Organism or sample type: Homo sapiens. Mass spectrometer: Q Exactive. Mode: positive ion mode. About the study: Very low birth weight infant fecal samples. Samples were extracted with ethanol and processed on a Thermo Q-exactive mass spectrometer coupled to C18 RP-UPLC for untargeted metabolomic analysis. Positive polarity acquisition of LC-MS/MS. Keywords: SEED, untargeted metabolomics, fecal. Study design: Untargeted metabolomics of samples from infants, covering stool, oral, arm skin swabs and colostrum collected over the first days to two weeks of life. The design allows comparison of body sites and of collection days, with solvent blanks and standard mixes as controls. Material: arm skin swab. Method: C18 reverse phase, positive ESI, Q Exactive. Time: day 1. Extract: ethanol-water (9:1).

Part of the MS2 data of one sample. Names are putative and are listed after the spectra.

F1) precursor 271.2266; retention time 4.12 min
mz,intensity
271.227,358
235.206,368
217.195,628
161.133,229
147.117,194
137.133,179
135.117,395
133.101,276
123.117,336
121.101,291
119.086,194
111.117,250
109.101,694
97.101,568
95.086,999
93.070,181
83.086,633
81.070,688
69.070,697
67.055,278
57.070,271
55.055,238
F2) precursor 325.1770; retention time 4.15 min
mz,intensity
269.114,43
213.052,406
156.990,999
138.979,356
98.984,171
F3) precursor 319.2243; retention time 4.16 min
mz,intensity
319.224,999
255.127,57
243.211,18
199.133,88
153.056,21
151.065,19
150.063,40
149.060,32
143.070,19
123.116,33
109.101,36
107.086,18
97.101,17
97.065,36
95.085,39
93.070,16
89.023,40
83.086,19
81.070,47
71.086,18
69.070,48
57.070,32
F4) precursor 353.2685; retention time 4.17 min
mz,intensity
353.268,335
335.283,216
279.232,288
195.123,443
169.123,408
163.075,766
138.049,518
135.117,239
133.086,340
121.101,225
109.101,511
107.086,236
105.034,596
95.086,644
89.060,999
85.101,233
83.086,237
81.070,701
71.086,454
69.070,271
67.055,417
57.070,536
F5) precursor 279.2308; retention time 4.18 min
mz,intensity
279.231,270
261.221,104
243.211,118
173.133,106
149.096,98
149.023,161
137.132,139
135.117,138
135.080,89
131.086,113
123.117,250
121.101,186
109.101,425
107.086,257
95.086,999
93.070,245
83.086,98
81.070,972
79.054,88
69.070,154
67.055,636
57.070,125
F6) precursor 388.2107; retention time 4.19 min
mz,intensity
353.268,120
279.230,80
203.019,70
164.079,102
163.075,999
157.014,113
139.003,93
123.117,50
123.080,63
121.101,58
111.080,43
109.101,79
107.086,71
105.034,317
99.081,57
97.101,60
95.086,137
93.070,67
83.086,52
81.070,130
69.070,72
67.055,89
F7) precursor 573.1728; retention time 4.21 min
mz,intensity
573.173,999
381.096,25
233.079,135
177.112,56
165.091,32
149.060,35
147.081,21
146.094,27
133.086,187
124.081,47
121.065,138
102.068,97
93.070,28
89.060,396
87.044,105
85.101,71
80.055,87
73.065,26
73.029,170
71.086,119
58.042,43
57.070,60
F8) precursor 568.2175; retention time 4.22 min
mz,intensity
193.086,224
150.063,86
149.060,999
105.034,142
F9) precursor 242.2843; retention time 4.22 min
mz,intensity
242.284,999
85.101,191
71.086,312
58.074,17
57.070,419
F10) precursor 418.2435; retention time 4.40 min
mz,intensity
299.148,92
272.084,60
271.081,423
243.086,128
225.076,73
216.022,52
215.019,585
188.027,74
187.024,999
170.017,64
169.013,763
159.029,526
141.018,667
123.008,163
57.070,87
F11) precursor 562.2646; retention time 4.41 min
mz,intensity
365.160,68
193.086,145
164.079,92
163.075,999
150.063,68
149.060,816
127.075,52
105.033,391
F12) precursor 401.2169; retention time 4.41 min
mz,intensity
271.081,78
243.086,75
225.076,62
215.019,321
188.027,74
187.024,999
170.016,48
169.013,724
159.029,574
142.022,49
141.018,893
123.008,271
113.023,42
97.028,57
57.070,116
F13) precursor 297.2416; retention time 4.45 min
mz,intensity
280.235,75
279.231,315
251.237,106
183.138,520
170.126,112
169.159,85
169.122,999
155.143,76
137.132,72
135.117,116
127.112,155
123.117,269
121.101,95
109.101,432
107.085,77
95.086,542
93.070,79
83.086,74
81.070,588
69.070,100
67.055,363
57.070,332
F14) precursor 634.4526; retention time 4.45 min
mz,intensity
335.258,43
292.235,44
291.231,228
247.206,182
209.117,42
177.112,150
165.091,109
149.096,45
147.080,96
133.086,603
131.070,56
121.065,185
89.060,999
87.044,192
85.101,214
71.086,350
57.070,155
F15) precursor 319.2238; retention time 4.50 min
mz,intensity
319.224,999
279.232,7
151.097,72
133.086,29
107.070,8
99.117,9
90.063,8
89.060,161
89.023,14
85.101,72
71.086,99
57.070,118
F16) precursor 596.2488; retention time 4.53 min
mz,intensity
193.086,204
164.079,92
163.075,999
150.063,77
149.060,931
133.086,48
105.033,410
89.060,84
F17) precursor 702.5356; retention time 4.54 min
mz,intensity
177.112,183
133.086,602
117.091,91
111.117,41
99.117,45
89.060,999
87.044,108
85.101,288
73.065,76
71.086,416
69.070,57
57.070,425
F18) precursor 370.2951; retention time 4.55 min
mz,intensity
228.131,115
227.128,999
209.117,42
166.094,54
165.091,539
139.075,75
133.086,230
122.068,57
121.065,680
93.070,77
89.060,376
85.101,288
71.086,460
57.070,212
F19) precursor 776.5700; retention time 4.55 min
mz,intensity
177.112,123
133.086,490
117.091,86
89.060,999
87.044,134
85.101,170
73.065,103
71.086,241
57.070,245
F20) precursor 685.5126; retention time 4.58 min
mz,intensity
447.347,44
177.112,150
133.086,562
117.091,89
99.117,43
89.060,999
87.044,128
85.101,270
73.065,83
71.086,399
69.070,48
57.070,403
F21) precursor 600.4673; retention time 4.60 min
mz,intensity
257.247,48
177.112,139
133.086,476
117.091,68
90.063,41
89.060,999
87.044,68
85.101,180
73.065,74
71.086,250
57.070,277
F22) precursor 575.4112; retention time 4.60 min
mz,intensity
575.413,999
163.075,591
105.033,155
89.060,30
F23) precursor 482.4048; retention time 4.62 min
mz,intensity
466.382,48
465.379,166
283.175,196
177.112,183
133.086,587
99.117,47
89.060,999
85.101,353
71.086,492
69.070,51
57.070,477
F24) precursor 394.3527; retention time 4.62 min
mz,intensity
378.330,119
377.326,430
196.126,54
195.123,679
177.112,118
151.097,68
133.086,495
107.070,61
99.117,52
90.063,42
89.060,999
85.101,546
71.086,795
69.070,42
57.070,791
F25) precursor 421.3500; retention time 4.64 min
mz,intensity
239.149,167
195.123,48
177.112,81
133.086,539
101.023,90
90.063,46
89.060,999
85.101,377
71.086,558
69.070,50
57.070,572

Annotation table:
F1 (271.2266): Level 3: related to the [M+H]+ ion of Neodihydroprotolichesterinic acid, CC1C(=O)OC(CCCCCCCCCC(C)(C)C)C1C(=O)O, with -C3H4O (-56.0262 Da). (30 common, 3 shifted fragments) That gives C16H30O3 ([M+H]+). The link is tentative.
Peaks:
- 55.055: C4H7+
- 57.070: C4H9+
- 67.055: C5H7+
- 69.070: C5H9+
- 81.070: C6H9+
- 83.086: C6H11+
- 93.070: C7H9+
- 95.086: C7H11+
- 97.101: C7H13+
- 109.101: C8H13+
- 111.117: C8H15+
- 119.086: C9H11+
- 121.101: C9H13+
- 123.117: C9H15+
- 133.101: C10H13+
- 135.117: C10H15+
- 137.133: C10H17+
- 147.117: C11H15+
- 217.195: C16H25+ (loss of 3 H2O)
- 235.206: C16H27O+ (loss of 2 H2O)
- 271.227: C16H31O3+ (precursor)
F2 (325.1770): Likely formula C14H29O6P ([M+H]+, ion C14H30O6P+). Likely class: Organic phosphonic acids and derivatives. Confidence 0.90.
Peaks:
- 98.984: H4O4P+
- 138.979: C2H4O5P+
- 156.990: C2H6O6P+
- 213.052: C6H14O6P+
- 269.114: C10H22O6P+ (loss of C4H8)
F3 (319.2243): Likely formula C18H32O3 ([M+Na]+, ion C18H32NaO3+).
Peaks:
- 57.070: C4H9+
- 69.070: C5H9+
- 71.086: C5H11+
- 81.070: C6H9+
- 83.086: C6H11+
- 89.023: C3H5O3+
- 93.070: C7H9+
- 95.085: C7H11+
- 97.065: C6H9O+
- 97.101: C7H13+
- 107.086: C8H11+
- 109.101: C8H13+
- 123.116: C9H15+
- 143.070: C7H11O3+
- 199.133: C11H19O3+
- 243.211: C18H27+ (loss of H5NaO3)
- 319.224: C18H32NaO3+ (precursor)
F4 (353.2685): Ion formula C21H37O4+; adduct and structure open. Confidence 1.00.
Peaks:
- 57.070: C4H9+
- 67.055: C5H7+
- 69.070: C5H9+
- 71.086: C5H11+
- 81.070: C6H9+
- 83.086: C6H11+
- 85.101: C6H13+
- 95.086: C7H11+
- 105.034: C7H5O+
- 107.086: C8H11+
- 109.101: C8H13+
- 121.101: C9H13+
- 135.117: C10H15+
- 163.075: C10H11O2+
- 169.123: C10H17O2+
- 279.232: C18H31O2+ (loss of C3H6O2)
- 353.268: C21H37O4+ (precursor)
F5 (279.2308): Ion formula C18H31O2+; adduct and structure open. Likely class: Fatty Acyls.
Peaks:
- 57.070: C4H9+
- 67.055: C5H7+
- 69.070: C5H9+
- 79.054: C6H7+
- 81.070: C6H9+
- 83.086: C6H11+
- 93.070: C7H9+
- 95.086: C7H11+
- 107.086: C8H11+
- 109.101: C8H13+
- 121.101: C9H13+
- 123.117: C9H15+
- 131.086: C10H11+
- 135.080: C9H11O+
- 135.117: C10H15+
- 137.132: C10H17+
- 149.096: C10H13O+
- 243.211: C18H27+ (loss of 2 H2O)
- 261.221: C18H29O+ (loss of H2O)
- 279.231: C18H31O2+ (precursor)
F6 (388.2107): Ion formula C22H30NO5+; adduct and structure open.
Peaks:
- 67.055: C5H7+
- 69.070: C5H9+
- 81.070: C6H9+
- 83.086: C6H11+
- 93.070: C7H9+
- 95.086: C7H11+
- 97.101: C7H13+
- 99.081: C6H11O+
- 105.034: C7H5O+
- 107.086: C8H11+
- 109.101: C8H13+
- 111.080: C7H11O+
- 121.101: C9H13+
- 123.080: C8H11O+
- 123.117: C9H15+
- 157.014: C6H5O5+
- 163.075: C10H11O2+
F7 (573.1728): Likely formula C30H30O10 ([M+Na]+, ion C30H30NaO10+). This ion alone may not settle the call.
Peaks:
- 57.070: C4H9+
- 71.086: C5H11+
- 73.029: C3H5O2+
- 73.065: C4H9O+
- 85.101: C6H13+
- 87.044: C4H7O2+
- 89.060: C4H9O2+
- 93.070: C7H9+
- 121.065: C8H9O+
- 133.086: C6H13O3+
- 147.081: C10H11O+
- 149.060: C9H9O2+
- 165.091: C10H13O2+
- 177.112: C8H17O4+
- 233.079: C11H14NaO4+
- 573.173: C30H30NaO10+ (precursor)
F8 (568.2175): Likely formula C30H30O10 ([M+NH4]+, ion C30H34NO10+). Confidence 0.99.
Possible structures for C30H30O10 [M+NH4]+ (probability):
- O=C(OCCOCCOC(=O)c1ccccc1C(=O)OCCOCCOC(=O)c1ccccc1)c1ccccc1 (in silico) 0.19
- other 0.81
Peaks:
- 105.034: C7H5O+
- 149.060: C9H9O2+
- 193.086: C11H13O3+
F9 (242.2843): Ion formula C16H36N+; adduct and structure open. Likely class: Organonitrogen compounds. Confidence 1.00.
Peaks:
- 57.070: C4H9+
- 71.086: C5H11+
- 85.101: C6H13+
- 242.284: C16H36N+ (precursor)
F10 (418.2435): Likely formula C20H32O8 ([M+NH4]+, ion C20H36NO8+). Likely class: Carboxylic acids and derivatives. Confidence 0.98.
Peaks:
- 57.070: C4H9+
- 141.018: C6H5O4+
- 159.029: C6H7O5+
- 169.013: C7H5O5+
- 187.024: C7H7O6+
- 215.019: C8H7O7+
- 225.076: C11H13O5+
- 243.086: C11H15O6+
- 299.148: C15H23O6+
F11 (562.2646): Likely formula C29H36O10 ([M+NH4]+, ion C29H40NO10+).
Peaks:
- 105.033: C7H5O+
- 127.075: C7H11O2+
- 149.060: C9H9O2+
- 163.075: C10H11O2+
- 193.086: C11H13O3+
- 365.160: C19H25O7+
F12 (401.2169): Likely formula C20H32O8 ([M+H]+, ion C20H33O8+).
Peaks:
- 57.070: C4H9+
- 97.028: C5H5O2+
- 113.023: C5H5O3+
- 141.018: C6H5O4+
- 159.029: C6H7O5+
- 169.013: C7H5O5+
- 187.024: C7H7O6+
- 215.019: C8H7O7+
- 225.076: C11H13O5+
- 243.086: C11H15O6+
- 271.081: C12H15O7+
F13 (297.2416): Ion formula C18H33O3+; adduct and structure open.
Peaks:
- 57.070: C4H9+
- 67.055: C5H7+
- 69.070: C5H9+
- 81.070: C6H9+
- 83.086: C6H11+
- 93.070: C7H9+
- 95.086: C7H11+
- 107.085: C8H11+
- 109.101: C8H13+
- 121.101: C9H13+
- 123.117: C9H15+
- 127.112: C8H15O+
- 135.117: C10H15+
- 137.132: C10H17+
- 155.143: C10H19O+
- 169.122: C10H17O2+
- 169.159: C11H21O+
- 183.138: C11H19O2+
- 251.237: C17H31O+ (loss of CH2O2)
- 279.231: C18H31O2+ (loss of H2O)
F14 (634.4526): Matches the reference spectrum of Nonoxynol-9. Formula C33H60O10, ion [M+NH4]+, structure c1cc(OCCOCCOCCOCCOCCOCCOCCOCCOCCO)ccc1CCCCCCCCC. (Benzenoids / Phenol ethers).
Peaks:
- 57.070: C4H9+
- 71.086: C5H11+
- 85.101: C6H13+
- 87.044: C4H7O2+
- 89.060: C4H9O2+
- 121.065: C8H9O+
- 131.070: C6H11O3+
- 133.086: C6H13O3+
- 147.080: C10H11O+
- 149.096: C10H13O+
- 165.091: C10H13O2+
- 177.112: C8H17O4+
- 209.117: C12H17O3+
- 247.206: C17H27O+
- 291.231: C19H31O2+
- 335.258: C21H35O3+
F15 (319.2238): Ion formula C18H32NaO3+; adduct and structure open. This ion alone may not settle the call.
Peaks:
- 57.070: C4H9+
- 71.086: C5H11+
- 85.101: C6H13+
- 89.023: C3H5O3+
- 99.117: C7H15+
- 107.070: C4H11O3+
- 279.232: C18H31O2+ (loss of HNaO)
- 319.224: C18H32NaO3+ (precursor)
F16 (596.2488): Likely formula C32H34O10 ([M+NH4]+, ion C32H38NO10+).
Peaks:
- 89.060: C4H9O2+
- 105.033: C7H5O+
- 133.086: C6H13O3+
- 149.060: C9H9O2+
- 163.075: C10H11O2+
- 193.086: C11H13O3+
F17 (702.5356): Likely formula C35H72O12 ([M+NH4]+, ion C35H76NO12+). Likely class: Organooxygen compounds.
Possible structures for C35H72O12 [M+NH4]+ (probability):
- CCCCCCCCCCCCCOCCOCCOCCOCCOCCOCCOCCOCCOCCOCCOCCO 0.30
- CC(C)CCCCCCCCCCOCCOCCOCCOCCOCCOCCOCCOCCOCCOCCOCCO 0.08
- other 0.62
Peaks:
- 57.070: C4H9+
- 69.070: C5H9+
- 71.086: C5H11+
- 73.065: C4H9O+
- 85.101: C6H13+
- 87.044: C4H7O2+
- 89.060: C4H9O2+
- 99.117: C7H15+
- 111.117: C8H15+
- 117.091: C6H13O2+
- 133.086: C6H13O3+
- 177.112: C8H17O4+
F18 (370.2951): Likely formula C21H36O4 ([M+NH4]+, ion C21H40NO4+). Likely class: Phenol ethers. Confidence 0.96.
Possible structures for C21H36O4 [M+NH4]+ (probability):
- CCCCCCC(C)(C)c1ccc(OCCOCCOCCO)cc1 0.29
- other 0.71
Peaks:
- 57.070: C4H9+
- 71.086: C5H11+
- 85.101: C6H13+
- 93.070: C7H9+
- 121.065: C8H9O+
- 139.075: C8H11O2+
- 165.091: C10H13O2+
- 227.128: C12H19O4+
F19 (776.5700): Likely formula C38H78O14 ([M+NH4]+, ion C38H82NO14+). Likely class: Organooxygen compounds.
Possible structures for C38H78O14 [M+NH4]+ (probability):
- CCCCCCCCCCCCOCCOCCOCCOCCOCCOCCOCCOCCOCCOCCOCCOCCOCCO 0.47
- other 0.53
Peaks:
- 57.070: C4H9+
- 71.086: C5H11+
- 73.065: C4H9O+
- 85.101: C6H13+
- 87.044: C4H7O2+
- 89.060: C4H9O2+
- 117.091: C6H13O2+
- 133.086: C6H13O3+
- 177.112: C8H17O4+
F20 (685.5126): Likely formula C35H72O12 ([M+H]+, ion C35H73O12+). Likely class: Organooxygen compounds. Confidence 0.99.
Possible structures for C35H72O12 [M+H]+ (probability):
- CCCCCCCCCCCCCOCCOCCOCCOCCOCCOCCOCCOCCOCCOCCOCCO 0.30
- CC(C)CCCCCCCCCCOCCOCCOCCOCCOCCOCCOCCOCCOCCOCCOCCO 0.09
- CCCCCCC(C)CCCCCOCCOCCOCCOCCOCCOCCOCCOCCOCCOCCOCCO (in silico) 0.03
- other 0.58
Peaks:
- 57.070: C4H9+
- 69.070: C5H9+
- 71.086: C5H11+
- 73.065: C4H9O+
- 85.101: C6H13+
- 87.044: C4H7O2+
- 89.060: C4H9O2+
- 99.117: C7H15+
- 117.091: C6H13O2+
- 133.086: C6H13O3+
- 177.112: C8H17O4+
F21 (600.4673): [M+NH4]+ of Polidocanol (C30H62O10); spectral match. CCCCCCCCCCCCOCCOCCOCCOCCOCCOCCOCCOCCOCCO Chain isomers are possible. (Organooxygen compounds).
Peaks:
- 57.070: C4H9+
- 71.086: C5H11+
- 73.065: C4H9O+
- 85.101: C6H13+
- 87.044: C4H7O2+
- 89.060: C4H9O2+
- 117.091: C6H13O2+
- 133.086: C6H13O3+
- 177.112: C8H17O4+
- 257.247: C16H33O2+
F22 (575.4112): Likely formula C29H60O9 ([M+Na]+, ion C29H60NaO9+). Likely class: Organooxygen compounds. This ion alone may not settle the call.
Peaks:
- 89.060: C4H9O2+
- 105.033: C7H5O+
- 163.075: C10H11O2+
- 575.413: C29H60NaO9+ (precursor)
F23 (482.4048): Likely formula C25H52O7 ([M+NH4]+, ion C25H56NO7+).
Possible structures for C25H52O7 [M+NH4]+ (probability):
- CCCCCCCCCCCCCOCCOCCOCCOCCOCCOCCO 0.30
- CC(C)CCCCCCCCCCOCCOCCOCCOCCOCCOCCO 0.11
- other 0.59
Peaks:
- 57.070: C4H9+
- 69.070: C5H9+
- 71.086: C5H11+
- 85.101: C6H13+
- 99.117: C7H15+
- 283.175: C12H27O7+
- 465.379: C25H53O7+ (loss of NH3)
F24 (394.3527): Likely formula C21H44O5 ([M+NH4]+, ion C21H48NO5+). Likely class: Organooxygen compounds.
Possible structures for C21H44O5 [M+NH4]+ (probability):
- 2-[2-[2-(2-tridecoxyethoxy)ethoxy]ethoxy]ethanol, CCCCCCCCCCCCCOCCOCCOCCOCCO 0.30
- 2-[2-[2-[2-(11-methyldodecoxy)ethoxy]ethoxy]ethoxy]ethanol, CC(C)CCCCCCCCCCOCCOCCOCCOCCO 0.05
- other 0.65
Peaks:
- 57.070: C4H9+
- 69.070: C5H9+
- 71.086: C5H11+
- 85.101: C6H13+
- 99.117: C7H15+
- 107.070: C4H11O3+
- 151.097: C6H15O4+
- 195.123: C8H19O5+
- 377.326: C21H45O5+ (loss of NH3)
F25 (421.3500): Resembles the [M+H]+ spectrum of Laureth-5 (CCCCCCCCCCCCOCCOCCOCCOCCOCCO, m/z 407.3367); the precursor differs by +CH2. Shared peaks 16, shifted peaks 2. So [M+H]+ of C23H48O6. Likely change: one more CH2 (methylated form or homolog). Treat the relationship as a lead only.
Peaks:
- 57.070: C4H9+
- 69.070: C5H9+
- 71.086: C5H11+
- 85.101: C6H13+
- 195.123: C8H19O5+
- 239.149: C10H23O6+
